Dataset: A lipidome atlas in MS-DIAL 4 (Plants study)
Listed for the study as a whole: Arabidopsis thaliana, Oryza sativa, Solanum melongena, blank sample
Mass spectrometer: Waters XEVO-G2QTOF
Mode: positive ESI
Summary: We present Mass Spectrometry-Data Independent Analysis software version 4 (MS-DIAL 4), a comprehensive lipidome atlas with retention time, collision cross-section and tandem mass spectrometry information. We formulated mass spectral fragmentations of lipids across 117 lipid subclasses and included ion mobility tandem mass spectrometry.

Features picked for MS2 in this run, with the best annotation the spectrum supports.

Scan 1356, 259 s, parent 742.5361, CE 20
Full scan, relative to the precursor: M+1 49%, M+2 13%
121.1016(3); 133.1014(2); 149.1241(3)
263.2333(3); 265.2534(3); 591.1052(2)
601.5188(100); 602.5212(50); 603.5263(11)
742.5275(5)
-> Lipid: PE 36:3 (C41H76NO8P, [M+H]+).
Peak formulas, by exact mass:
  601.5188: C39H69O4+

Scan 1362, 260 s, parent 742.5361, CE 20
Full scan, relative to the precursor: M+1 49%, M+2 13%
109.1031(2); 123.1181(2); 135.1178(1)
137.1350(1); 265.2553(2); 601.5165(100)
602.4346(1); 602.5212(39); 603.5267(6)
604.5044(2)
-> PE 36:3, C41H76NO8P, [M+H]+; phosphatidylethanolamine by its class-specific fragments.

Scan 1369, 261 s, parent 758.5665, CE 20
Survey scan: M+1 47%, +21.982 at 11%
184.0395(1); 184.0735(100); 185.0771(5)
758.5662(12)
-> Likely formula C42H80NO8P ([M+H]+, ion C42H81NO8P+). Confidence 0.93.
Peak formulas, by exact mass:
  184.0735: C5H15NO4P+
  758.5662: C42H81NO8P+ (precursor)

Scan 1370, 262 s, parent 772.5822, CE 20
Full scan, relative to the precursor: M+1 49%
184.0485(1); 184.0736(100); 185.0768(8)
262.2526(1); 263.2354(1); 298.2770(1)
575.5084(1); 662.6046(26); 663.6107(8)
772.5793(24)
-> Composition C43H83NO8P+; not identified further. Confidence 0.99.
Peak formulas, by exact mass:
  184.0736: C5H15NO4P+
  772.5793: C43H83NO8P+ (precursor)

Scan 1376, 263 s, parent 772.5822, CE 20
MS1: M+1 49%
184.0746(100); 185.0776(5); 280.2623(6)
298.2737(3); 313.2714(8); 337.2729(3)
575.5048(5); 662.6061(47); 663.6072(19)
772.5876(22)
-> Composition C43H83NO8P+; not identified further. Confidence 0.99.
Peak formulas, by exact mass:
  184.0746: C5H15NO4P+
  575.5048: C37H67O4+
  772.5876: C43H83NO8P+ (precursor)

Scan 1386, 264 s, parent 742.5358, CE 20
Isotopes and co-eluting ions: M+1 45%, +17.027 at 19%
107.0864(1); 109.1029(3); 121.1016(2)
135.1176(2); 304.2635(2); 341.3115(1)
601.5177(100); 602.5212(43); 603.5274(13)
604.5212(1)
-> Fragments are those of a phosphatidylethanolamine. Mass fits PE 36:3, C41H76NO8P, as [M+H]+.
Peak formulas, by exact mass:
  601.5177: C39H69O4+

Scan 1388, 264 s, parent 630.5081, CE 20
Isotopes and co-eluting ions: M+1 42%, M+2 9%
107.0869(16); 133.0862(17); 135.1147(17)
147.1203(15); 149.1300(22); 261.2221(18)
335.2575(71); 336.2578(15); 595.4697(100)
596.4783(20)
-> Lipid: DG 18:3_18:3 (C39H64O5, [M+NH4]+).
Peak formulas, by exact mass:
  107.0869: C8H11+
  261.2221: C18H29O+
  335.2575: C21H35O3+
  596.4783: C39H64O4+•

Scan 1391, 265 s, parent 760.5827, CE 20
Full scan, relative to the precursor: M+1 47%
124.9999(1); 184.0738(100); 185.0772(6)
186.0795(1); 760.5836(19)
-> Likely formula C42H82NO8P ([M+H]+, ion C42H83NO8P+). Confidence 0.98.
Peak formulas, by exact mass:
  184.0738: C5H15NO4P+
  760.5836: C42H83NO8P+ (precursor)

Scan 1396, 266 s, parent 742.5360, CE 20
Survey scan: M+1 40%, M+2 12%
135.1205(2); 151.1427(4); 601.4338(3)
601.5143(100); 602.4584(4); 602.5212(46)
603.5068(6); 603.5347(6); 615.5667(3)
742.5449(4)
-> Composition C41H77NO8P+; not identified further. Confidence 1.00.
Peak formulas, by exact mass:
  602.4584: C33H65NO6P+
  603.5347: C39H71O4+
  742.5449: C41H77NO8P+ (precursor)

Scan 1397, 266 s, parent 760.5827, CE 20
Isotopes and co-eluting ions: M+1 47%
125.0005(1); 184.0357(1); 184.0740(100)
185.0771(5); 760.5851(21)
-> Likely formula C42H82NO8P ([M+H]+, ion C42H83NO8P+). Confidence 0.96.
Peak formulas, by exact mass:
  184.0740: C5H15NO4P+
  760.5851: C42H83NO8P+ (precursor)

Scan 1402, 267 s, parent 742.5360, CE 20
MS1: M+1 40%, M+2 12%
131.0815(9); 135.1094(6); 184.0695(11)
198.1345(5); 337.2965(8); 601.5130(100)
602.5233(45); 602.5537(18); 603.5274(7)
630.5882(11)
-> Composition C41H77NO8P+; not identified further. Likely class: Glycerophospholipids. Confidence 1.00.
Peak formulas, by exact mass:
  602.5537: C39H72NO3+

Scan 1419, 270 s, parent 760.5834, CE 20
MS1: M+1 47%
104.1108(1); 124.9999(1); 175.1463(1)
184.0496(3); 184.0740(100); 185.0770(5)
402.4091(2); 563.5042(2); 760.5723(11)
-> Fragments are those of a phosphatidylcholine. Mass fits PC 34:1, C42H82NO8P, as [M+H]+.
Peak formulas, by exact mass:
  184.0740: C5H15NO4P+
